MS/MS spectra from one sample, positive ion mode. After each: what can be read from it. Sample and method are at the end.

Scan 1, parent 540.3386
214.144  100% C11H20NO3+; 170.118  32% C9H16NO2+; 540.333  25% C25H50NO11+ precursor; 89.060  24% C4H9O2+; 215.128  23% C11H19O4+; 133.086  15%; 125.096  11% C8H13O+; 107.086  10% C8H11+; 132.102  10% C6H14NO2+; 259.155  10% C13H23O5+; 135.081  9% C9H11O+; 97.101  7% C7H13+; 303.181  7% C15H27O6+; 153.091  6% C9H13O2+
Assignment: Ion C25H50NO11+, likely [M+H]+ of C25H49NO11; structure open. Confidence 0.98. tR 347 s.
Chance of each structure for C25H49NO11 [M+H]+: NC(=O)CCCCCCCC(=O)OCCOCCOCCOCCOCCOCCOCCOCCO (in silico), p=0.14; other, p=0.86

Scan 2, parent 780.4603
173.081  100% C8H13O4+; 89.060  84% C4H9O2+; 155.071  51% C8H11O3+; 133.086  47%; 217.108  22% C10H17O5+; 261.134  19% C12H21O6+; 111.044  17% C6H7O2+; 87.044  14% C4H7O2+; 177.113  13% C8H17O4+; 187.097  12% C9H15O4+; 305.161  9%; 129.055  7% C6H9O3+; 83.049  6% C5H7O+; 199.097  5% C10H15O4+
Assignment: Ion C34H70NO18+, likely [M+NH4]+ of C34H66O18; structure open. Confidence 0.91. tR 349 s.

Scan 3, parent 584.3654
584.366  100% C27H54NO12+ precursor; 214.144  76% C11H20NO3+; 88.076  33% C4H10NO+; 132.102  29% C6H14NO2+; 215.128  28% C11H19O4+; 89.060  27% C4H9O2+; 170.118  19% C9H16NO2+; 133.086  16%; 184.074  10% C9H12O4+•; 125.097  10% C8H13O+; 97.101  9% C7H13+; 259.155  8% C13H23O5+; 107.086  7% C8H11+; 566.358  6%
Assignment: Ion C27H54NO12+, likely [M+H]+ of C27H53NO12; structure open. Confidence 0.94. tR 355 s.

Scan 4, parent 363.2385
169.123  100% C10H17O2+; 125.096  39% C8H13O+; 345.171  27%; 97.101  24% C7H13+; 299.165  22%; 327.160  20%; 81.070  19% C6H9+; 99.044  19% C5H7O2+; 89.060  18% C4H9O2+; 107.086  17% C8H11+; 317.176  16%; 281.154  13%; 187.133  13% C10H19O3+; 271.134  12%
Assignment: Ion formula C18H35O7+; adduct and structure open. This ion alone may not settle the call. Confidence 0.97. tR 364 s.

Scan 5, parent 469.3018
169.123  100% C10H17O2+; 89.060  40% C4H9O2+; 125.096  39% C8H13O+; 97.101  26% C7H13+; 133.086  19%; 187.133  13% C10H19O3+; 99.044  11% C5H7O2+; 107.086  10% C8H11+; 231.160  10% C12H23O4+; 81.070  9% C6H9+; 275.187  8% C14H27O5+; 143.107  7% C8H15O2+; 79.055  6% C6H7+; 83.086  6% C6H11+
Assignment: Ion C22H45O10+, likely [M+H]+ of C22H44O10; structure open. Class: Fatty Acyls. Confidence 0.99. tR 378 s.

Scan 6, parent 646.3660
201.113  100% C10H17O4+; 89.060  29% C4H9O2+; 245.139  20% C12H21O5+; 133.086  19%; 103.039  19% C4H7O3+; 241.144  17% C13H21O4+; 289.165  16% C14H25O6+; 259.155  15% C13H23O5+; 187.133  13% C10H19O3+; 215.128  11% C11H19O4+; 87.044  11% C4H7O2+; 183.102  9% C10H15O3+; 83.086  7% C6H11+; 333.191  6% C16H29O7+
Assignment: Ion C28H56NO15+, likely [M+NH4]+ of C28H52O15; structure open. Class: Carboxylic acids and derivatives. Confidence 0.96. tR 386 s.
Chance of each structure for C28H52O15 [M+NH4]+: O=C(O)CCCCCCC(=O)OCCOCCOCCOCCOCCOCCOCCOCCOCCOCC(=O)O (in silico), p=0.17; other, p=0.83

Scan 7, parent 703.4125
201.113  100% C10H17O4+; 89.060  31% C4H9O2+; 245.139  20% C12H21O5+; 133.086  16%; 289.165  14% C14H25O6+; 83.086  9% C6H11+; 183.102  9% C10H15O3+; 228.160  6%; 333.192  5% C16H29O7+; 99.044  5% C5H7O2+; 111.081  5% C7H11O+; 87.044  4%; 177.113  3%; 227.128  3%
Assignment: Ion formula C32H63O16+; adduct and structure open. Confidence 0.93. tR 388 s.

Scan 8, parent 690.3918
201.113  100% C10H17O4+; 103.039  20% C4H7O3+; 245.139  19% C12H21O5+; 89.060  17% C4H9O2+; 133.086  13%; 289.165  12% C14H25O6+; 87.044  8% C4H7O2+; 83.086  6% C6H11+; 333.192  6% C16H29O7+; 183.102  6% C10H15O3+; 103.076  5% C5H11O2+; 111.081  4% C7H11O+; 215.128  4%; 187.133  4%
Assignment: Ion C30H60NO16+, likely [M+NH4]+ of C30H56O16; structure open. Confidence 0.98. tR 390 s.
Chance of each structure for C30H56O16 [M+NH4]+: O=C(O)CCCCCCC(=O)OCCOCCOCCOCCOCCOCCOCCOCCOCCOCCOCC(=O)O (in silico), p=0.16; other, p=0.84

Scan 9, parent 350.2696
350.270  100% C21H36NO3+ precursor; 304.264  48% C20H34NO+; 288.269  24% C20H34N+; 84.081  19% C5H10N+; 332.259  6% C21H34NO2+; 332.189  3%; 333.171  3%; 315.160  2%; 138.128  2% C9H16N+; 332.154  2%; 286.151  2%
Assignment: Ion formula C21H36NO3+; adduct and structure open. Confidence 0.99. tR 396 s.

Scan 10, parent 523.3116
215.128  100% C11H19O4+; 259.155  37% C13H23O5+; 89.060  36% C4H9O2+; 303.181  23% C15H27O6+; 99.044  17% C5H7O2+; 125.096  15% C8H13O+; 133.086  14%; 97.101  13% C7H13+; 197.117  12% C11H17O3+; 107.086  10% C8H11+; 347.207  8% C17H31O7+; 79.055  7% C6H7+; 241.144  7% C13H21O4+; 133.101  7%
Assignment: Ion formula C25H47O11+; adduct and structure open. This ion alone may not settle the call. Confidence 0.91. tR 401 s.

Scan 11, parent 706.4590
169.123  100% C10H17O2+; 89.060  78% C4H9O2+; 133.086  49%; 125.096  46% C8H13O+; 97.101  28% C7H13+; 187.133  15% C10H19O3+; 177.113  14% C8H17O4+; 87.044  14% C4H7O2+; 231.160  13% C12H23O4+; 143.107  9% C8H15O2+; 275.186  9% C14H27O5+; 107.086  9% C8H11+; 99.044  8% C5H7O2+; 81.070  7% C6H9+
Assignment: Ion C32H68NO15+, likely [M+NH4]+ of C32H64O15; structure open. Confidence 0.95. tR 403 s.

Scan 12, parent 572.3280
215.128  100% C11H19O4+; 259.154  18% C13H23O5+; 103.039  10% C4H7O3+; 89.060  7% C4H9O2+; 303.181  6% C15H27O6+; 125.096  5% C8H13O+; 97.101  5% C7H13+; 133.086  4%; 196.133  4%; 537.291  4%; 87.044  3%
Assignment: Ion C25H50NO13+, likely [M+NH4]+ of C25H46O13; structure open. Class: Carboxylic acids and derivatives. Confidence 0.97. tR 405 s.
Chance of each structure for C25H46O13 [M+NH4]+: O=C(O)CCCCCCCC(=O)OCCOCCOCCOCCOCCOCCOCCOCC(=O)O (in silico), p=0.09; O=COCOCCOCCOCCOCCOCCOCCOCCOC(=O)CCCCCCCC(=O)O (in silico), p=0.03; other, p=0.88

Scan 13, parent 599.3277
215.128  100% C11H19O4+; 259.154  12% C13H23O5+; 103.039  11% C4H7O3+; 303.181  8% C15H27O6+; 125.096  6% C8H13O+; 89.060  6% C4H9O2+; 97.101  5% C7H13+; 133.086  4%; 103.075  4%; 87.044  4%
Assignment: Ion formula C27H51O14+; adduct and structure open. This ion alone may not settle the call. Confidence 0.91. tR 412 s.

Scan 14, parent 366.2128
215.128  100% C11H19O4+; 197.117  21% C11H17O3+; 229.144  10% C12H21O4+; 117.055  8% C5H9O3+; 125.096  4% C8H13O+; 331.180  4%; 97.101  4%; 99.044  3%
Assignment: Ion C16H32NO8+, likely [M+NH4]+ of C16H28O8; structure open. Confidence 0.94. tR 435 s.

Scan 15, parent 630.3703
215.128  100% C11H19O4+; 117.055  89% C5H9O3+; 197.118  11% C11H17O3+; 161.081  10% C7H13O4+; 259.155  9% C13H23O5+; 630.377  6% C28H56NO14+ precursor; 303.181  6% C15H27O6+; 89.060  6% C4H9O2+; 199.133  6% C11H19O3+; 125.096  6% C8H13O+; 229.144  5% C12H21O4+; 287.150  5% C14H23O6+; 97.101  4% C7H13+; 133.086  4%
Assignment: Ion C28H56NO14+, likely [M+NH4]+ of C28H52O14; structure open. Class: Carboxylic acids and derivatives. Confidence 0.98. tR 455 s.
Chance of each structure for C28H52O14 [M+NH4]+: COC(=O)COCCOCCOCCOCCOCCOCCOCCOCCOC(=O)CCCCCCCC(=O)O (in silico), p=0.13; other, p=0.87

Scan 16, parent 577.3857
577.386  100% C32H53N2O7+ precursor; 559.376  28% C32H51N2O6+; 170.154  9% C10H20NO+; 437.301  8% C24H41N2O5+; 505.299  8%; 541.364  4% C32H49N2O5+; 107.086  3% C8H11+; 119.086  3% C9H11+; 184.074  3% C9H12O4+•; 123.081  3% C8H11O+; 109.065  3% C7H9O+; 105.070  3% C8H9+; 95.086  3% C7H11+; 447.296  3%
Assignment: Tentative composition C32H53N2O7+. Confidence 0.88. tR 486 s.

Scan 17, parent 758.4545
215.128  100% C11H19O4+; 227.128  32% C12H19O4+; 89.060  27% C4H9O2+; 259.155  22% C13H23O5+; 125.096  22% C8H13O+; 189.112  21% C9H17O4+; 97.101  17% C7H13+; 133.086  17%; 459.260  16%; 441.248  14%; 303.181  14% C15H27O6+; 271.155  12% C14H23O5+; 245.139  11% C12H21O5+; 197.117  8% C11H17O3+
Assignment: Ion C35H68NO16+, likely [M+NH4]+ of C35H64O16; structure open. Confidence 0.91. tR 502 s.

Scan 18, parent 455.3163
173.133  100% C13H17+; 187.149  86% C14H19+; 175.149  83% C13H19+; 105.070  61% C8H9+; 409.312  58% C28H41O2+; 159.117  55% C12H15+; 119.086  46% C9H11+; 145.102  42% C11H13+; 189.164  41% C14H21+; 161.133  36% C12H17+; 131.086  34% C10H11+; 95.086  34% C7H11+; 147.117  34% C11H15+; 133.101  31%
Assignment: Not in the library, but it fragments like Platanic acid (CC(=O)C1CCC2(C(=O)O)CCC3(C)C(CCC4C5(C)CCC(O)C(C)(C)C5CCC43C)C12) offset by -4.0313 = -H4. Likely C29H42O4, observed as [M+H]+. Suggests four fewer hydrogens (two more double bonds or rings). The link is tentative. tR 521 s.

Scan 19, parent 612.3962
215.128  100% C11H19O4+; 169.123  24% C10H17O2+; 125.096  19% C8H13O+; 259.155  14% C13H23O5+; 97.101  11% C7H13+; 201.112  9% C10H17O4+; 303.181  8% C15H27O6+; 89.060  6% C4H9O2+; 435.260  6% C21H39O9+; 184.074  5%; 99.044  5% C5H7O2+; 197.118  5% C11H17O3+; 199.133  5% C11H19O3+; 107.086  4% C8H11+
Assignment: Ion C29H58NO12+, likely [M+NH4]+ of C29H54O12; structure open. Confidence 0.96. tR 522 s.

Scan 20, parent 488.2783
184.074  100% C5H15NO4P+; 104.107  76% C5H14NO+; 86.097  21% C5H12N+; 488.274  19% C24H43NO7P+ precursor; 125.000  10% C2H6O4P+; 470.267  9% C24H41NO6P+; 93.070  5% C7H9+; 107.086  5% C8H11+; 81.070  4% C6H9+; 183.138  4% C11H19O2+; 133.101  4%; 95.086  4% C7H11+; 121.065  4%; 450.286  4%
Assignment: Level 3: LPC 16:4 | C24H42NO7P | [M+H]+. tR 531 s.

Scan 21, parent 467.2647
91.054  100% C7H7+; 85.029  69% C4H5O2+; 105.070  64% C8H9+; 133.101  60%; 97.029  57% C5H5O2+; 305.212  53% C19H29O3+; 93.070  50% C7H9+; 91.039  49% C3H7O3+; 79.055  47% C6H7+; 121.101  35% C9H13+; 131.086  33% C10H11+; 81.070  32% C6H9+; 119.086  31% C9H11+; 127.039  30% C6H7O3+
Assignment: Ion formula C25H39O8+; adduct and structure open. Confidence 0.96. tR 549 s.

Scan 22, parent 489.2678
489.268  100% C22H42NaO10+ precursor; 431.262  15% C20H40NaO8+; 363.163  11% C14H28NaO9+; 319.137  2% C12H24NaO8+; 305.157  2% C12H26NaO7+; 345.153  1% C14H26NaO8+; 231.084  1% C8H16NaO6+; 95.086  1%; 81.070  1%
Assignment: Ion C22H42NaO10+, likely [M+Na]+ of C22H42O10; structure open. Class: Carboxylic acids and derivatives. Confidence 0.99. tR 559 s.
Chance of each structure for C22H42O10 [M+Na]+: CCCCCCCC(=O)OCCOCCOCCOCCOCCOCCOCC(=O)O, p=0.43; CCCCC(CC)C(=O)OCCOCCOCCOCCOCCOCCOCC(=O)O, p=0.28; other, p=0.29

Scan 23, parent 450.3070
309.243  100% C19H33O3+; 215.128  76% C11H19O4+; 245.175  30% C13H25O4+; 95.086  21% C7H11+; 81.070  19% C6H9+; 259.154  17% C13H23O5+; 109.101  15% C8H13+; 415.269  14% C22H39O7+; 125.096  12% C8H13O+; 139.112  11% C9H15O+; 97.101  11% C7H13+; 189.112  11% C9H17O4+; 93.070  10% C7H9+; 107.086  10% C8H11+
Assignment: Ion C22H44NO8+, likely [M+NH4]+ of C22H40O8; structure open. Confidence 0.95. tR 561 s.

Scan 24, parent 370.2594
158.118  100% C8H16NO2+; 352.249  56% C20H34NO4+; 140.107  42% C8H14NO+; 370.260  16% C20H36NO5+ precursor; 176.129  14% C8H18NO3+; 167.107  10% C10H15O2+; 195.138  10% C12H19O2+; 139.112  9% C9H15O+; 95.086  9% C7H11+; 81.070  8% C6H9+; 99.081  7% C6H11O+; 185.118  7% C10H17O3+; 123.081  6% C8H11O+; 112.112  6% C7H14N+
Assignment: Ion formula C20H36NO5+; adduct and structure open. Confidence 1.00. tR 564 s.

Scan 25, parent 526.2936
385.275  100% C25H37O3+; 91.054  20% C7H7+; 93.070  19% C7H9+; 79.055  18% C6H7+; 81.070  14% C6H9+; 105.070  13% C8H9+; 95.086  12% C7H11+; 119.086  11% C9H11+; 184.074  11% C5H15NO4P+; 107.086  10% C8H11+; 131.086  10% C10H11+; 117.070  8% C9H9+; 133.101  7%; 145.101  7% C11H13+
Assignment: Ion formula C27H45NO7P+; adduct and structure open. Class: Glycerophospholipids. Confidence 1.00. tR 596 s.

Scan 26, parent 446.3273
98.097  100% C6H12N+; 446.328  64% C27H44NO4+ precursor; 428.317  34% C27H42NO3+; 210.149  26% C12H20NO2+; 228.160  16% C12H22NO3+; 410.306  10% C27H40NO2+; 236.150  4%; 150.128  3%
Assignment: Ion formula C27H44NO4+; adduct and structure open. Class: Steroids and steroid derivatives. Confidence 1.00. tR 612 s.

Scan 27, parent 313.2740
313.274  100% C19H37O3+ precursor; 95.086  28% C7H11+; 85.101  25% C6H13+; 81.070  17% C6H9+; 109.101  16% C8H13+; 83.086  16% C6H11+; 97.101  9% C7H13+; 257.248  8% C16H33O2+; 123.117  7% C9H15+; 239.237  5% C16H31O+; 89.060  4%; 103.076  4% C5H11O2+; 137.133  3% C10H17+; 111.117  2% C8H15+
Assignment: Ion formula C19H37O3+; adduct and structure open. Class: Glycerolipids. Confidence 1.00. tR 616 s.

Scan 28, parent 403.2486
133.101  100%; 95.086  72% C7H11+; 161.133  52% C12H17+; 169.086  42% C9H13O3+; 403.248  35% C24H35O5+ precursor; 137.096  29% C9H13O+; 105.070  25% C8H9+; 109.101  23% C8H13+; 107.086  23% C8H11+; 151.076  22% C9H11O2+; 195.102  20% C11H15O3+; 385.238  19% C24H33O4+; 119.086  18% C9H11+; 177.091  18% C11H13O2+
Assignment: Ion formula C24H35O5+; adduct and structure open. Confidence 1.00. tR 630 s.

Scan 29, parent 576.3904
576.391  100% C33H54NO7+ precursor; 104.107  16% C5H14NO+; 192.123  10% C8H18NO4+; 91.054  5% C7H7+; 79.055  5% C6H7+; 93.070  4% C7H9+; 105.070  3% C8H9+; 81.070  3% C6H9+; 248.150  2% C11H22NO5+; 131.086  2% C10H11+; 119.086  2% C9H11+; 132.102  2% C6H14NO2+; 117.070  2% C9H9+; 95.086  2% C7H11+
Assignment: Ion formula C33H54NO7+; adduct and structure open. Confidence 0.99. tR 633 s.

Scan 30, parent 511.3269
109.101  100% C8H13+; 95.049  22% C6H7O+; 107.086  18% C8H11+; 81.070  17% C6H9+; 193.159  17% C13H21O+; 339.290  16% C21H39O3+; 169.087  15% C9H13O3+; 109.065  14% C7H9O+; 93.070  13% C7H9+; 123.117  12% C9H15+; 159.117  12% C12H15+; 83.049  11% C5H7O+; 121.101  11% C9H13+; 141.091  11% C8H13O2+
Assignment: Ion C28H47O8+, likely [M+H]+ of C28H46O8; structure open. Confidence 0.93. tR 642 s.

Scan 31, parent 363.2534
345.243  100% C22H33O3+; 289.217  57% C19H29O2+; 191.107  47% C12H15O2+; 363.252  28% C22H35O4+ precursor; 135.117  22% C10H15+; 95.086  18% C7H11+; 107.086  16% C8H11+; 81.070  16% C6H9+; 133.101  15%; 163.076  15% C10H11O2+; 317.248  14% C21H33O2+; 203.144  13% C14H19O+; 217.144  13% C11H21O4+; 93.070  12% C7H9+
Assignment: Ion formula C22H35O4+; adduct and structure open. Confidence 0.99. tR 649 s.

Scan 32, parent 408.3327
163.097  100% C7H15O4+; 209.102  61% C8H17O6+; 87.044  56% C4H7O2+; 103.039  48% C4H7O3+; 191.092  31% C8H15O5+; 85.101  20% C6H13+; 89.060  18%; 103.076  16% C5H11O2+; 77.060  10% C3H9O2+; 107.071  7% C4H11O3+; 133.086  6%; 147.102  5% C7H15O3+; 241.217  5%; 391.307  3%
Assignment: Ion C21H46NO6+, likely [M+NH4]+ of C21H42O6; structure open. Confidence 0.94. tR 653 s.
Chance of each structure for C21H42O6 [M+NH4]+: 2-[2-[2-(2-tridecoxyethoxy)ethoxy]ethoxy]acetic acid, CCCCCCCCCCCCCOCCOCCOCCOCC(=O)O, p=0.30; other, p=0.70

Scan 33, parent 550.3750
550.376  100% C31H52NO7+ precursor; 532.364  86% C31H50NO6+; 136.076  47% C8H10NO+; 298.348  32% C20H44N+; 514.354  31% C31H48NO5+; 110.097  30% C7H12N+; 95.086  29% C7H11+; 81.070  21% C6H9+; 109.101  20% C8H13+; 107.086  18% C8H11+; 326.198  18% C17H28NO5+; 121.102  17% C9H13+; 93.070  15% C7H9+; 308.186  15% C17H26NO4+
Assignment: Tentative composition C31H52NO7+. Confidence 0.88. tR 662 s.

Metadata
Source given for the study: environmental samples
Instrument: Q Exactive
Sample: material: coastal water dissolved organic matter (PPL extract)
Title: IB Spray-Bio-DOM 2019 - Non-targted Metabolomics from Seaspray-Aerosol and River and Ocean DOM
